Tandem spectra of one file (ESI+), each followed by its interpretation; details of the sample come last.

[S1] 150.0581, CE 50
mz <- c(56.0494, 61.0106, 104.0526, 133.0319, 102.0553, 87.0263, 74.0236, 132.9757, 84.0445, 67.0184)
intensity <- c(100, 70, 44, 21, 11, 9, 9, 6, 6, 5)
assignment <- c("C3H6N+ (C2H6O2S lost)", "C2H5S+ (C3H7NO2 lost)", "C4H10NS+ (CH2O2 lost)", "C5H9O2S+ (NH3 lost)", "C4H8NO2+ (CH4S lost)", "C4H7S+ (CH5NO2 lost)", "C2H4NO2+ (C3H8S lost)", NA, "C4H6NO+ (CH6OS lost)", NA)
-> [M+H]+ of Methionine (C5H11NO2S); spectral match. CSCCC(N)C(=O)O. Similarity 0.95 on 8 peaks. Eluted at 10.2 min.

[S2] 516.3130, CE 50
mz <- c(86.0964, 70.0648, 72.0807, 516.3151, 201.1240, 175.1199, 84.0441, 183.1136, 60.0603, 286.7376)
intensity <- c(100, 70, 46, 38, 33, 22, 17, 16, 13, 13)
assignment <- c("C5H12N+", "C4H8N+", "C4H10N+", "C22H42N7O7+ (precursor)", "C9H17N2O3+", NA, "C4H6NO+", NA, NA, NA)
-> Ion C22H42N7O7+, likely [M+H]+ of C22H41N7O7; structure open. Eluted at 10.2 min.

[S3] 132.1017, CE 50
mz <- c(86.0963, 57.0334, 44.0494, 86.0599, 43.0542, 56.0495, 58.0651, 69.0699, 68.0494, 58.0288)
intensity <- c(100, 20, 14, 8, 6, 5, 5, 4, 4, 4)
assignment <- c("C5H12N+ (CH2O2 lost)", NA, "C2H6N+ (C4H8O2 lost)", NA, "C3H7+ (C3H7NO2 lost)", NA, NA, "C5H9+ (CH5NO2 lost)", NA, NA)
-> Tentative: Leucine (C6H13NO2, [M+H]+), CC(C)CC(N)C(=O)O, or a close isomer. Ambiguous: Norleucine (CCCCC(N)C(=O)O) fits too. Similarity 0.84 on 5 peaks. Eluted at 10.2 min.

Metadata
Species: Escherichia coli
Instrument: Thermo Orbitrap Exploris 240
Run details: dose: 4x MIC; strain: clinical isolate; material: culture supernatant; time: 0 h
Title: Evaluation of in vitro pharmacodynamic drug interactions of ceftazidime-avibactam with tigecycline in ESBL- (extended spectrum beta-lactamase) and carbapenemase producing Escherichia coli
